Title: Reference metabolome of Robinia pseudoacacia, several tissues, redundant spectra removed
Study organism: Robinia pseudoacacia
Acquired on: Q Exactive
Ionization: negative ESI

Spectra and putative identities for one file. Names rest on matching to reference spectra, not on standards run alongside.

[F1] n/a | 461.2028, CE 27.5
59.014	17	C2H3O2-
61.988	13
71.014	5	C3H3O2-
97.029	6	C5H5O2-
101.024	4	C4H5O3-
109.066	29	C7H9O-
163.113	17	C11H15O-
181.123	5	C11H17O2-
207.102	100	C12H15O3-
225.113	54	C12H17O4-
253.093	18	C9H17O8-
461.202	58	C21H33O11- precursor
-> Composition C21H33O11-; not identified further. Estimated probability 0.99.

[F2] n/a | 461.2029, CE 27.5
59.014	100	C2H3O2-
71.014	7	C3H3O2-
75.009	5	C2H3O3-
225.113	6	C12H17O4-
-> Composition C21H33O11-; not identified further. Estimated probability 0.99.

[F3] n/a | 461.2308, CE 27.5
59.014	5	C2H3O2-
61.988	15
78.959	11	O3P-
110.985	8	CH4O4P-
167.012	5	C4H8O5P-
185.022	7	C4H10O6P-
195.139	11	C12H19O2-
223.134	9	C13H19O3-
275.202	5	C18H27O2-
293.212	100	C18H29O3-
294.215	7
461.231	32	C22H38O8P- precursor
-> Composition C22H38O8P-; not identified further. Class: Glycerophospholipids. Estimated probability 0.95.

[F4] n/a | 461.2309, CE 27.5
59.014	5	C2H3O2-
61.988	7
78.959	34	O3P-
110.985	27	CH4O4P-
167.011	24	C4H8O5P-
185.022	6	C4H10O6P-
195.139	15	C12H19O2-
207.103	5	C12H15O3-
223.134	9	C13H19O3-
275.201	6	C18H27O2-
293.212	100	C18H29O3-
294.215	6
461.231	78	C22H38O8P- precursor
-> Composition C22H38O8P-; not identified further. Class: Glycerophospholipids. Estimated probability 0.95.

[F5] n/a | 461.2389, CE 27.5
59.014	64	C2H3O2-
71.014	33	C3H3O2-
73.029	20	C3H5O2-
85.029	7	C4H5O2-
89.024	39	C3H5O3-
99.045	21	C5H7O2-
101.024	16	C4H5O3-
113.024	12	C5H5O3-
119.035	17	C4H7O4-
179.056	8	C6H11O6-
257.118	18
281.175	100	C16H25O4-
282.179	6
461.240	16	C22H37O10- precursor
-> Likely formula C22H38O10 ([M-H]-, ion C22H37O10-). Estimated probability 0.96.

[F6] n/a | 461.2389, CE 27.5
59.014	64	C2H3O2-
71.014	33	C3H3O2-
73.029	20	C3H5O2-
85.029	7	C4H5O2-
89.024	39	C3H5O3-
99.045	21	C5H7O2-
101.024	16	C4H5O3-
113.024	12	C5H5O3-
119.035	17	C4H7O4-
179.056	8	C6H11O6-
257.118	18
281.175	100	C16H25O4-
282.179	6
461.240	16	C22H37O10- precursor
-> Likely formula C22H38O10 ([M-H]-, ion C22H37O10-). Estimated probability 0.96.

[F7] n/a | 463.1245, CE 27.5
57.034	10	C3H5O-
59.014	8	C2H3O2-
71.014	4	C3H3O2-
83.014	7	C4H3O2-
121.030	11	C7H5O2-
125.024	100	C6H5O3-
149.024	8	C8H5O3-
183.139	6
209.118	5	C12H17O3-
241.087	6	C15H13O3-
271.061	11	C15H11O5-
286.085	12	C16H14O5-•
301.072	21	C16H13O6-
301.109	34	C17H17O5-
463.126	17	C22H23O11- precursor
-> Likely formula C22H24O11 ([M-H]-, ion C22H23O11-). Estimated probability 0.73.

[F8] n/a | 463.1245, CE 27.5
57.034	13	C3H5O-
81.035	5	C5H5O-
83.014	8	C4H3O2-
125.024	100	C6H5O3-
137.024	4	C7H5O3-
301.071	36	C16H13O6-
463.125	34	C22H23O11- precursor
-> Likely formula C22H24O11 ([M-H]-, ion C22H23O11-). Estimated probability 0.99.
Candidates for C22H24O11 [M-H]-, with the chance of each: COc1ccc(C2COc3cc(OC4OC(CO)C(O)C(O)C4O)cc(O)c3C2=O)c(O)c1 (in silico), p=0.12; not listed, p=0.88

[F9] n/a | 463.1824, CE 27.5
55.019	2	C3H3O-
57.035	7	C3H5O-
59.014	42	C2H3O2-
61.988	4
69.975	3
71.014	34	C3H3O2-
72.993	9	C2HO3-
73.029	4	C3H5O2-
75.009	31	C2H3O3-
83.014	5	C4H3O2-
85.029	34	C4H5O2-
87.009	11	C3H3O3-
89.024	10	C3H5O3-
95.014	4	C5H3O2-
97.030	3	C5H5O2-
99.009	10	C4H3O3-
101.024	8	C4H5O3-
113.024	28	C5H5O3-
115.004	2	C4H3O4-
125.024	4	C6H5O3-
131.035	5	C5H7O4-
149.024	2	C8H5O3-
151.004	4
173.046	6	C7H9O5-
175.025	4	C6H7O6-
193.035	8	C6H9O7-
209.118	29	C12H17O3-
227.129	8	C12H19O4-
235.045	5
253.093	4	C9H17O8-
255.030	5
271.024	10
272.031	3
300.027	27
301.035	30
463.182	100	C20H31O12- precursor
-> Likely formula C20H32O12 ([M-H]-, ion C20H31O12-). Estimated probability 0.94.

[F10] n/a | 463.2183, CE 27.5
57.034	5	C3H5O-
59.014	67	C2H3O2-
61.988	7
71.014	28	C3H3O2-
85.029	7	C4H5O2-
89.024	32	C3H5O3-
101.024	20	C4H5O3-
113.024	13	C5H5O3-
119.035	16	C4H7O4-
123.081	4	C8H11O-
124.053	4
139.076	24	C8H11O2-
141.055	5	C7H9O3-
143.035	4	C6H7O4-
151.077	9	C9H11O2-
161.046	5	C6H9O5-
179.056	10	C6H11O6-
179.108	11	C11H15O2-
193.123	7	C12H17O2-
205.123	6	C13H17O2-
223.134	10	C13H19O3-
241.145	57	C13H21O4-
283.114	4
403.197	100	C19H31O9- (C2H4O2 lost)
404.200	7
-> Composition C21H35O11-; not identified further. Estimated probability 1.00.

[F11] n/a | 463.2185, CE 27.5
59.014	9	C2H3O2-
71.014	5	C3H3O2-
83.050	5	C5H7O-
101.024	4	C4H5O3-
152.035	5
183.139	4	C11H19O2-
209.118	100	C12H17O3-
227.129	18	C12H19O4-
253.093	14	C9H17O8-
-> Composition C21H35O11-; not identified further. Estimated probability 0.98.

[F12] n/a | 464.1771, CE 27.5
59.014	20	C2H3O2-
61.988	100
-> Precursor ion composition C19H30NO12-; no structure assigned.

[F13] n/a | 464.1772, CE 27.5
59.014	16	C2H3O2-
61.988	100
-> The ion is best explained as C19H30NO12-.

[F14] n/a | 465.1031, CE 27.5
57.034	7	C3H5O-
59.014	51
61.988	5
71.014	19
83.014	6	C4H3O2-
85.029	6
89.024	23
101.024	12
113.024	9
119.035	9
121.029	9	C7H5O2-
123.045	7	C7H7O2-
125.024	98	C6H5O3-
137.025	6	C7H5O3-
138.032	14
149.024	17	C8H5O3-
151.004	27
153.019	23	C7H5O4-
161.046	8
166.027	15
175.040	10	C10H7O3-
177.019	18	C9H5O4-
178.999	19
179.056	9
181.014	12	C8H5O5-
199.040	5	C12H7O3-
217.050	8	C12H9O4-
241.051	6	C14H9O4-
275.056	18	C14H11O6-
285.040	65	C15H9O6-
299.057	6	C16H11O6-
303.051	100	C15H11O7-
303.087	35	C16H15O6-
341.051	6	C14H13O10-
343.066	6
405.213	32
-> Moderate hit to Taxifolin 7-glucoside, O=C1c2c(O)cc(OC3OC(CO)C(O)C(O)C3O)cc2OC(c2ccc(O)c(O)c2)C1O; C21H22O12 as [M-H]-. The formula is firmer than the structure. (Flavonoids)

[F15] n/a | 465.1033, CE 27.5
57.034	8	C3H5O-
59.014	57
71.014	18
83.014	5	C4H3O2-
85.030	5
89.024	24
101.024	11
107.014	7
113.024	10
119.035	12
123.045	6	C7H7O2-
125.024	100	C6H5O3-
137.024	5	C7H5O3-
138.032	5
149.024	12	C8H5O3-
151.004	29
153.019	27	C7H5O4-
161.045	7
166.026	6
175.004	5
175.040	11	C10H7O3-
177.019	18	C9H5O4-
178.998	19
179.056	8
181.014	12	C8H5O5-
199.040	5	C12H7O3-
217.051	6	C12H9O4-
243.160	5
275.056	21	C14H11O6-
285.040	61	C15H9O6-
303.051	95	C15H11O7-
303.087	21	C16H15O6-
304.054	6
341.050	9
343.067	7	C14H15O10-
405.213	40
-> Formula C21H22O12, ion [M-H]-. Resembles Taxifolin 7-glucoside (O=C1c2c(O)cc(OC3OC(CO)C(O)C(O)C3O)cc2OC(c2ccc(O)c(O)c2)C1O) but not peak for peak; possibly an isomer. Class: Flavonoids.

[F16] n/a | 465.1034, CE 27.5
57.034	13	C3H5O-
59.014	19	C2H3O2-
61.988	15
71.014	8	C3H3O2-
75.009	16	C2H3O3-
89.024	5	C3H5O3-
95.014	5	C5H3O2-
101.024	6	C4H5O3-
109.029	9	C6H5O2-
124.017	8
125.024	100	C6H5O3-
137.024	6	C7H5O3-
149.024	5	C8H5O3-
150.032	4
151.004	12
151.040	6	C8H7O3-
152.011	13	C7H4O4-•
153.019	6	C7H5O4-
175.040	8	C10H7O3-
177.019	6	C9H5O4-
178.999	7
189.056	6	C11H9O3-
193.051	4	C10H9O4-
217.050	11	C12H9O4-
259.061	13	C14H11O5-
275.056	9	C14H11O6-
285.041	27	C15H9O6-
285.076	5
303.051	11	C15H11O7-
303.087	8
437.109	18	C20H21O11- (CO lost)
447.093	9	C21H19O11- (H2O lost)
465.103	92	C21H21O12- precursor
-> Composition C21H21O12-; not identified further. Class: Flavonoids. Estimated probability 1.00.

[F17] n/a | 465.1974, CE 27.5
55.019	2	C3H3O-
57.034	5	C3H5O-
59.014	11	C2H3O2-
71.014	23	C3H3O2-
72.993	3	C2HO3-
73.029	5	C3H5O2-
75.009	26	C2H3O3-
83.014	4	C4H3O2-
85.029	30	C4H5O2-
87.009	8	C3H3O3-
89.025	3	C3H5O3-
95.014	3	C5H3O2-
99.009	9	C4H3O3-
101.024	6	C4H5O3-
111.009	2	C5H3O3-
113.024	25	C5H5O3-
115.003	3
117.019	1	C4H5O4-
129.019	1	C5H5O4-
161.045	1	C6H9O5-
175.025	3
465.197	100	C20H33O12- precursor
-> Level 3: related to the [M+HCOO]- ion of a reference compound, CC1(C)C2CC=C(COC3OC(COC4OCC(O)(CO)C4O)C(O)C(O)C3O)C1C2, with -C2H2 (-26.0157 Da). Formula C19H32O10, [M+HCOO]-. Suggests C2H2 fewer. Treat the relationship as a lead only.

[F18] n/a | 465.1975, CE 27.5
55.019	2	C3H3O-
57.034	5	C3H5O-
59.014	20	C2H3O2-
71.014	25	C3H3O2-
72.993	5	C2HO3-
73.029	2	C3H5O2-
75.009	26	C2H3O3-
83.014	3	C4H3O2-
85.030	28	C4H5O2-
87.009	8	C3H3O3-
89.024	8	C3H5O3-
95.014	3	C5H3O2-
99.009	8	C4H3O3-
101.024	5	C4H5O3-
113.024	24	C5H5O3-
115.004	3
117.020	1	C4H5O4-
119.035	3
175.025	3
465.197	100	C20H33O12- precursor
-> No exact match. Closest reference: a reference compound, CC1(C)C2CC=C(COC3OC(COC4OCC(O)(CO)C4O)C(O)C(O)C3O)C1C2 ([M+HCOO]- 491.2134), shifted by -26.0157 (-C2H2). Likely C19H32O10, observed as [M+HCOO]-. Reads as C2H2 fewer. The scaffold is a hypothesis.
